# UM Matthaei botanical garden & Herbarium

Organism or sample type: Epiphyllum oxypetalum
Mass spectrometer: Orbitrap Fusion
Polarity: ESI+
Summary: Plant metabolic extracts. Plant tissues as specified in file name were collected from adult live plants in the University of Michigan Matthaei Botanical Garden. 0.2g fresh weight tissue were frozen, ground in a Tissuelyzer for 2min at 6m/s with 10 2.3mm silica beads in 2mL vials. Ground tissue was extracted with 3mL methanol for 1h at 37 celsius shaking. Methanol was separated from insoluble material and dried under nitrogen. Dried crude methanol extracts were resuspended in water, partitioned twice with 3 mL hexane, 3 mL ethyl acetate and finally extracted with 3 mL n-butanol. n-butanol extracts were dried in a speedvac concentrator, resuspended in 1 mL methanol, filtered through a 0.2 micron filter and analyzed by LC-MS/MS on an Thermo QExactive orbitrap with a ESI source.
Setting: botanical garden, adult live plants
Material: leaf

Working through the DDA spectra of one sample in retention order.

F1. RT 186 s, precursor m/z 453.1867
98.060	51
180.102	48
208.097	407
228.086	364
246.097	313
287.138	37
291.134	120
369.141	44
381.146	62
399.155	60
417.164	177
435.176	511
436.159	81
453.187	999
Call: Ion formula probably C21H29N2O9+. Estimated probability 0.52.
Annotated peaks: 98.060 C5H8NO+; 180.102 C10H14NO2+; 208.097 C11H14NO3+; 228.086 C10H14NO5+; 246.097 C10H16NO6+; 287.138 C16H19N2O3+; 291.134 C15H19N2O4+; 399.155 C21H23N2O6+; 435.176 C21H27N2O8+; 436.159 C21H26NO9+; 453.187 precursor

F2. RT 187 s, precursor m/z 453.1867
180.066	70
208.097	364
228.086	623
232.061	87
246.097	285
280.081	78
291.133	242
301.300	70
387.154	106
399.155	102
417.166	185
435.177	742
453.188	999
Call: Ion formula probably C21H29N2O9+. Estimated probability 0.52.
Annotated peaks: 180.066 C9H10NO3+; 208.097 C11H14NO3+; 228.086 C10H14NO5+; 232.061 C12H10NO4+; 246.097 C10H16NO6+; 280.081 C13H14NO6+; 291.133 C15H19N2O4+; 387.154 C20H23N2O6+; 399.155 C21H23N2O6+; 417.166 C21H25N2O7+; 435.177 C21H27N2O8+; 453.188 precursor

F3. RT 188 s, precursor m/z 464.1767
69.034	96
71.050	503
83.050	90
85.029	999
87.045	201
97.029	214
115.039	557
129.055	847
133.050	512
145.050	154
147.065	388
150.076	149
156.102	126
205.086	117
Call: Ion formula C19H30NO12+; adduct and structure open. Likely class: Organooxygen compounds. Estimated probability 1.00.
Annotated peaks: 69.034 C4H5O+; 71.050 C4H7O+; 83.050 C5H7O+; 85.029 C4H5O2+; 87.045 C4H7O2+; 97.029 C5H5O2+; 115.039 C5H7O3+; 129.055 C6H9O3+; 133.050 C5H9O4+; 145.050 C6H9O4+; 147.065 C6H11O4+; 150.076 C5H12NO4+; 156.102 C8H14NO2+; 205.086 C12H13O3+

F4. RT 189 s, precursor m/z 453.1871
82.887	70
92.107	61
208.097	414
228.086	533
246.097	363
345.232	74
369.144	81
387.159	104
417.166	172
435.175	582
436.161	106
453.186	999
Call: Ion formula probably C21H29N2O9+. Estimated probability 0.52.
Annotated peaks: 208.097 C11H14NO3+; 228.086 C10H14NO5+; 246.097 C10H16NO6+; 369.144 C20H21N2O5+; 417.166 C21H25N2O7+; 435.175 C21H27N2O8+; 436.161 C21H26NO9+; 453.186 precursor

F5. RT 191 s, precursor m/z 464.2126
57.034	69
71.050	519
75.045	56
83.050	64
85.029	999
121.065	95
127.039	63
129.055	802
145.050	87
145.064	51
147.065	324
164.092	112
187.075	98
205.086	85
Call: Ion formula C20H34NO11+; adduct and structure open. Likely class: Organooxygen compounds. Estimated probability 1.00.
Annotated peaks: 57.034 C3H5O+; 71.050 C4H7O+; 75.045 C3H7O2+; 83.050 C5H7O+; 85.029 C4H5O2+; 121.065 C8H9O+; 127.039 C6H7O3+; 129.055 C6H9O3+; 145.050 C6H9O4+; 145.064 C10H9O+; 147.065 C6H11O4+; 164.092 C6H14NO4+; 187.075 C12H11O2+; 205.086 C12H13O3+

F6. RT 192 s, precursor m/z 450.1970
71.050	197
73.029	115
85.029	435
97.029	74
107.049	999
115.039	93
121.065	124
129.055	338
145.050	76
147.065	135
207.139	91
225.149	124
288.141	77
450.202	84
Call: C19H32NO11+; most likely C19H28O11 as [M+NH4]+. No structure assigned. Likely class: Organooxygen compounds. Estimated probability 0.96.
Annotated peaks: 71.050 C4H7O+; 73.029 C3H5O2+; 85.029 C4H5O2+; 97.029 C5H5O2+; 107.049 C7H7O+; 115.039 C5H7O3+; 121.065 C8H9O+; 129.055 C6H9O3+; 145.050 C6H9O4+; 147.065 C6H11O4+; 225.149 C13H21O3+; 450.202 precursor

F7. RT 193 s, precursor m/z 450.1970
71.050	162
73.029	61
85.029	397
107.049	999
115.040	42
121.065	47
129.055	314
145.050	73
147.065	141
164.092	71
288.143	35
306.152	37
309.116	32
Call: C19H32NO11+; most likely C19H28O11 as [M+NH4]+. No structure assigned. Likely class: Organooxygen compounds. Estimated probability 0.98.
Annotated peaks: 71.050 C4H7O+; 73.029 C3H5O2+; 85.029 C4H5O2+; 107.049 C7H7O+; 115.040 C5H7O3+; 121.065 C8H9O+; 129.055 C6H9O3+; 145.050 C6H9O4+; 147.065 C6H11O4+; 164.092 C6H14NO4+

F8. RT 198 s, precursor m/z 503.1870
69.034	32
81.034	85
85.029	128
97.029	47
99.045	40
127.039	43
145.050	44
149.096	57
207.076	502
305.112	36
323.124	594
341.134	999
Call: C21H31N2O12+; most likely C21H30N2O12 as [M+H]+. No structure assigned. Estimated probability 0.94.
Annotated peaks: 81.034 C5H5O+; 85.029 C4H5O2+; 97.029 C5H5O2+; 99.045 C5H7O2+; 127.039 C6H7O3+; 145.050 C6H9O4+; 149.096 C10H13O+; 207.076 C10H11N2O3+; 323.124 C15H19N2O6+; 341.134 C15H21N2O7+

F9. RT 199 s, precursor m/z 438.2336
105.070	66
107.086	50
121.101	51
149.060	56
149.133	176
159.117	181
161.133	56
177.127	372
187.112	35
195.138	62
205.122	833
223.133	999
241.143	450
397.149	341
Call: C19H36NO10+; most likely C19H32O10 as [M+NH4]+. No structure assigned. Estimated probability 0.93.
Annotated peaks: 105.070 C8H9+; 107.086 C8H11+; 121.101 C9H13+; 149.060 C9H9O2+; 149.133 C11H17+; 159.117 C12H15+; 161.133 C12H17+; 177.127 C12H17O+; 195.138 C12H19O2+; 205.122 C13H17O2+; 223.133 C13H19O3+; 241.143 C13H21O4+

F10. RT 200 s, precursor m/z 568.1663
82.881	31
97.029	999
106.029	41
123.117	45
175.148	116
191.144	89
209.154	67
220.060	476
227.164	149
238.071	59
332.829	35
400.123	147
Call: Ion formula C25H30NO14+; adduct and structure open. Estimated probability 0.98.
Annotated peaks: 97.029 C5H5O2+; 106.029 C6H4NO+; 123.117 C9H15+; 175.148 C13H19+; 209.154 C13H21O2+; 220.060 C11H10NO4+; 227.164 C13H23O3+; 238.071 C11H12NO5+; 400.123 C17H22NO10+

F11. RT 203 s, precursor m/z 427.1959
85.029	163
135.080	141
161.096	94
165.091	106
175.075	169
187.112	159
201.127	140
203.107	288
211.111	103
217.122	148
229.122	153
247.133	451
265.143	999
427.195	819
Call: C21H31O9+; most likely C21H30O9 as [M+H]+. No structure assigned. Estimated probability 0.95.
Annotated peaks: 85.029 C4H5O2+; 135.080 C9H11O+; 161.096 C11H13O+; 165.091 C10H13O2+; 175.075 C11H11O2+; 187.112 C13H15O+; 201.127 C14H17O+; 203.107 C13H15O2+; 211.111 C15H15O+; 217.122 C14H17O2+; 229.122 C15H17O2+; 247.133 C15H19O3+; 265.143 C15H21O4+; 427.195 precursor

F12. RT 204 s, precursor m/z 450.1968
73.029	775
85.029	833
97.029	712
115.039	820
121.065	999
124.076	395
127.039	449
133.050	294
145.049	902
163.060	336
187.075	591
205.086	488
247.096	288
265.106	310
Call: Ion formula C19H32NO11+; adduct and structure open. Likely class: Organooxygen compounds. Estimated probability 1.00.
Annotated peaks: 73.029 C3H5O2+; 85.029 C4H5O2+; 97.029 C5H5O2+; 115.039 C5H7O3+; 121.065 C8H9O+; 127.039 C6H7O3+; 133.050 C5H9O4+; 145.049 C6H9O4+; 163.060 C6H11O5+; 187.075 C12H11O2+; 205.086 C12H13O3+; 247.096 C14H15O4+

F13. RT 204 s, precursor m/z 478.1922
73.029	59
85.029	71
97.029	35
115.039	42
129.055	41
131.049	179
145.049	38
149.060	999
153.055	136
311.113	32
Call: C20H32NO12+; most likely C20H28O12 as [M+NH4]+. No structure assigned. Estimated probability 0.97.
Annotated peaks: 73.029 C3H5O2+; 85.029 C4H5O2+; 115.039 C5H7O3+; 129.055 C6H9O3+; 131.049 C9H7O+; 149.060 C9H9O2+; 153.055 C8H9O3+

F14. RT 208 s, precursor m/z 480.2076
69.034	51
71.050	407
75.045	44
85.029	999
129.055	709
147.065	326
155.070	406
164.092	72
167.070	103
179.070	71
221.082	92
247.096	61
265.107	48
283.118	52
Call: C20H34NO12+; most likely C20H30O12 as [M+NH4]+. No structure assigned. Likely class: Organooxygen compounds. Estimated probability 0.99.
Annotated peaks: 69.034 C4H5O+; 71.050 C4H7O+; 75.045 C3H7O2+; 85.029 C4H5O2+; 129.055 C6H9O3+; 147.065 C6H11O4+; 155.070 C8H11O3+; 164.092 C6H14NO4+; 167.070 C9H11O3+; 179.070 C10H11O3+; 221.082 C12H13O4+; 247.096 C14H15O4+; 283.118 C14H19O6+
Ranked candidates for C20H30O12 [M+NH4]+: COc1ccc(OC2OC(COC3OC(C)C(O)C(O)C3O)C(O)C(O)C2O)cc1OC 11%; COc1ccc(OC2OC(CO)C(O)C(O)C2OC2OC(C)C(O)C(O)C2O)cc1OC (in silico) 7%; COc1ccc(OC2OC(COC3OC(C)C(O)C(O)C3O)C(O)C(O)C2O)c(OC)c1 (in silico) 3%; not listed 79%

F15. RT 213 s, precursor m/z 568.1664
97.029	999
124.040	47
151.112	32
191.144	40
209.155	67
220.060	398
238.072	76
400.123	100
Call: C25H30NO14+; most likely C25H29NO14 as [M+H]+. No structure assigned. Estimated probability 0.94.
Annotated peaks: 97.029 C5H5O2+; 124.040 C6H6NO2+; 191.144 C13H19O+; 220.060 C11H10NO4+; 238.072 C11H12NO5+; 400.123 C17H22NO10+
Ranked candidates for C25H29NO14 [M+H]+: COc1cc(C(=O)O)ccc1OC1OC(CO)C(O)C(O)C1OC1OCC(O)(COC(=O)c2cccnc2)C1O (in silico) 16%; not listed 84%

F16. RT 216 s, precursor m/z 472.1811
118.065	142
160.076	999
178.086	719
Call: Ion formula C21H30NO11+; adduct and structure open. Likely class: Indoles and derivatives. Estimated probability 0.99.
Annotated peaks: 118.065 C8H8N+; 160.076 C10H10NO+; 178.086 C10H12NO2+

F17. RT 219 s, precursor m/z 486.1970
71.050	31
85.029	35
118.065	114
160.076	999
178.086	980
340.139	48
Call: C22H32NO11+; most likely C22H31NO11 as [M+H]+. No structure assigned. Estimated probability 0.95.
Annotated peaks: 118.065 C8H8N+; 160.076 C10H10NO+; 178.086 C10H12NO2+; 340.139 C16H22NO7+

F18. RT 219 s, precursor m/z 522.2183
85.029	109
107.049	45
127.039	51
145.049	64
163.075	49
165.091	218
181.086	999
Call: C22H36NO13+; most likely C22H32O13 as [M+NH4]+. No structure assigned. Estimated probability 0.99.
Annotated peaks: 85.029 C4H5O2+; 107.049 C7H7O+; 127.039 C6H7O3+; 145.049 C6H9O4+; 163.075 C10H11O2+; 165.091 C10H13O2+; 181.086 C10H13O3+

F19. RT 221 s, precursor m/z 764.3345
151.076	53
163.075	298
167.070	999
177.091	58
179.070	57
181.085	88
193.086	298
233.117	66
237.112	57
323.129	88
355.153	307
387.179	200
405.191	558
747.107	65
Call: C34H54NO18+; most likely C34H50O18 as [M+NH4]+. No structure assigned. Likely class: Lignan glycosides. Estimated probability 0.99.
Annotated peaks: 151.076 C9H11O2+; 163.075 C10H11O2+; 167.070 C9H11O3+; 177.091 C11H13O2+; 179.070 C10H11O3+; 181.085 C10H13O3+; 193.086 C11H13O3+; 233.117 C14H17O3+; 237.112 C13H17O4+; 323.129 C20H19O4+; 355.153 C21H23O5+; 387.179 C22H27O6+; 405.191 C22H29O7+

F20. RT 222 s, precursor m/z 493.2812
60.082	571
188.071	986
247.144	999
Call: Ion formula C28H37N4O4+; adduct and structure open. Estimated probability 0.97.
Annotated peaks: 60.082 C3H10N+; 188.071 C11H10NO2+; 247.144 C14H19N2O2+

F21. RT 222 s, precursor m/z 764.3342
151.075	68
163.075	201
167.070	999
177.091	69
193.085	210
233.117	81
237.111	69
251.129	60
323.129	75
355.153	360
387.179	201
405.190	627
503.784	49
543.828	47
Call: C34H54NO18+; most likely C34H50O18 as [M+NH4]+. No structure assigned. Likely class: Lignan glycosides. Estimated probability 0.97.
Annotated peaks: 151.075 C9H11O2+; 163.075 C10H11O2+; 167.070 C9H11O3+; 177.091 C11H13O2+; 193.085 C11H13O3+; 233.117 C14H17O3+; 251.129 C14H19O4+; 355.153 C21H23O5+; 387.179 C22H27O6+; 405.190 C22H29O7+

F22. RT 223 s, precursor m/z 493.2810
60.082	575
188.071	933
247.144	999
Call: Ion formula C28H37N4O4+; adduct and structure open. Estimated probability 0.97.
Annotated peaks: 60.082 C3H10N+; 188.071 C11H10NO2+; 247.144 C14H19N2O2+

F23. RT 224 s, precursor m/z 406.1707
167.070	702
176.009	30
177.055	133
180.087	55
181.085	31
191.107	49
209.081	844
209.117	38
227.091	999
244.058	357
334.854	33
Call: C17H28NO10+; most likely C17H24O10 as [M+NH4]+. No structure assigned. Likely class: Organooxygen compounds. Estimated probability 0.96.
Annotated peaks: 167.070 C9H11O3+; 177.055 C10H9O3+; 180.087 C6H14NO5+; 191.107 C12H15O2+; 209.081 C11H13O4+; 227.091 C11H15O5+; 244.058 C10H12O7+•
Ranked candidates for C17H24O10 [M+NH4]+: COc1cc(CCC(=O)O)cc(OC)c1OC1OC(CO)C(O)C(O)C1O (in silico) 16%; COc1cc(CCC(=O)OC2OC(CO)C(O)C(O)C2O)cc(OC)c1O (in silico) 3%; not listed 81%

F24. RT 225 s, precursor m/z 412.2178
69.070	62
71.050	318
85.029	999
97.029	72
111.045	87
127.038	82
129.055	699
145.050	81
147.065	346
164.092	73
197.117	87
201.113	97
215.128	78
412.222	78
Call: C17H34NO10+; most likely C17H30O10 as [M+NH4]+. No structure assigned. Estimated probability 0.97.
Annotated peaks: 69.070 C5H9+; 71.050 C4H7O+; 85.029 C4H5O2+; 97.029 C5H5O2+; 111.045 C6H7O2+; 127.038 C6H7O3+; 129.055 C6H9O3+; 145.050 C6H9O4+; 147.065 C6H11O4+; 164.092 C6H14NO4+; 197.117 C11H17O3+; 201.113 C10H17O4+; 215.128 C11H19O4+; 412.222 precursor
Ranked candidates for C17H30O10 [M+NH4]+: C=C(C)CCOC1OC(COC2OC(C)C(O)C(O)C2O)C(O)C(O)C1O (in silico) 11%; C=CC(C)(C)OC1OC(COC2OC(C)C(O)C(O)C2O)C(O)C(O)C1O 6%; C=C(C)CCOC1OC(CO)C(O)C(O)C1OC1OC(C)C(O)C(O)C1O (in silico) 4%; not listed 79%

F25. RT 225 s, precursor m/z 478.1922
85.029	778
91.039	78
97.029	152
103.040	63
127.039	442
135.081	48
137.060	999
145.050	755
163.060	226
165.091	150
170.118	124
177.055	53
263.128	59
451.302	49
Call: Ion formula C20H32NO12+; adduct and structure open. Likely class: Organooxygen compounds. Estimated probability 1.00.
Annotated peaks: 85.029 C4H5O2+; 91.039 C3H7O3+; 97.029 C5H5O2+; 103.040 C4H7O3+; 127.039 C6H7O3+; 135.081 C9H11O+; 137.060 C8H9O2+; 145.050 C6H9O4+; 163.060 C6H11O5+; 165.091 C10H13O2+; 170.118 C9H16NO2+; 177.055 C10H9O3+; 263.128 C15H19O4+

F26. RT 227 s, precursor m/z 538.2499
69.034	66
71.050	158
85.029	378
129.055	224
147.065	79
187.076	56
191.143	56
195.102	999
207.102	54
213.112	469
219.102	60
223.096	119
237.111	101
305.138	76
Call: C23H40NO13+; most likely C23H36O13 as [M+NH4]+. No structure assigned. Estimated probability 0.99.
Annotated peaks: 69.034 C4H5O+; 71.050 C4H7O+; 85.029 C4H5O2+; 129.055 C6H9O3+; 147.065 C6H11O4+; 187.076 C12H11O2+; 191.143 C13H19O+; 195.102 C11H15O3+; 207.102 C12H15O3+; 213.112 C11H17O4+; 219.102 C13H15O3+; 223.096 C12H15O4+

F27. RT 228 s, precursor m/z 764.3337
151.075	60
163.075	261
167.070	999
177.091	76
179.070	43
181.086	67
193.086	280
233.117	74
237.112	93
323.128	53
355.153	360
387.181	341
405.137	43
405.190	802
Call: C34H54NO18+; most likely C34H50O18 as [M+NH4]+. No structure assigned. Likely class: Lignan glycosides. Estimated probability 1.00.
Annotated peaks: 151.075 C9H11O2+; 163.075 C10H11O2+; 167.070 C9H11O3+; 177.091 C11H13O2+; 179.070 C10H11O3+; 181.086 C10H13O3+; 193.086 C11H13O3+; 233.117 C14H17O3+; 237.112 C13H17O4+; 323.128 C20H19O4+; 355.153 C21H23O5+; 387.181 C22H27O6+; 405.190 C22H29O7+

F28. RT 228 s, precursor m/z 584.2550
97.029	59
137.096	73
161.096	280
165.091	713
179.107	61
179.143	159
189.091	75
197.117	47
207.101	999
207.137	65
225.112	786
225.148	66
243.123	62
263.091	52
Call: C24H42NO15+; most likely C24H38O15 as [M+NH4]+. No structure assigned. Estimated probability 0.98.
Annotated peaks: 97.029 C5H5O2+; 137.096 C9H13O+; 161.096 C11H13O+; 165.091 C10H13O2+; 179.107 C11H15O2+; 179.143 C12H19O+; 189.091 C12H13O2+; 197.117 C11H17O3+; 207.101 C12H15O3+; 225.112 C12H17O4+; 225.148 C13H21O3+; 243.123 C12H19O5+; 263.091 C14H15O5+

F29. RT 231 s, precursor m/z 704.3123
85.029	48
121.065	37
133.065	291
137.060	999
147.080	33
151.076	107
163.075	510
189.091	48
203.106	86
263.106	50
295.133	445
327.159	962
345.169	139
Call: C32H50NO16+; most likely C32H46O16 as [M+NH4]+. No structure assigned. Likely class: Lignan glycosides. Estimated probability 0.99.
Annotated peaks: 85.029 C4H5O2+; 133.065 C9H9O+; 137.060 C8H9O2+; 151.076 C9H11O2+; 163.075 C10H11O2+; 189.091 C12H13O2+; 203.106 C13H15O2+; 263.106 C18H15O2+; 295.133 C19H19O3+; 327.159 C20H23O4+; 345.169 C20H25O5+
Ranked candidates for C32H46O16 [M+NH4]+: Secoisolariciresinol diglucoside, COc1cc(CC(COC2OC(CO)C(O)C(O)C2O)C(COC2OC(CO)C(O)C(O)C2O)Cc2ccc(O)c(OC)c2)ccc1O 30%; COc1cc(CC(C)(OC2OC(CO)C(O)C(O)C2O)C(C)(Cc2ccc(O)c(OC)c2)OC2OC(CO)C(O)C(O)C2O)ccc1O 5%; not listed 65%

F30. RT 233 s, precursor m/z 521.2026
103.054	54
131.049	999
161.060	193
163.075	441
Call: Ion formula C26H33O11+; adduct and structure open. Estimated probability 1.00.
Annotated peaks: 103.054 C8H7+; 131.049 C9H7O+; 161.060 C10H9O2+; 163.075 C10H11O2+
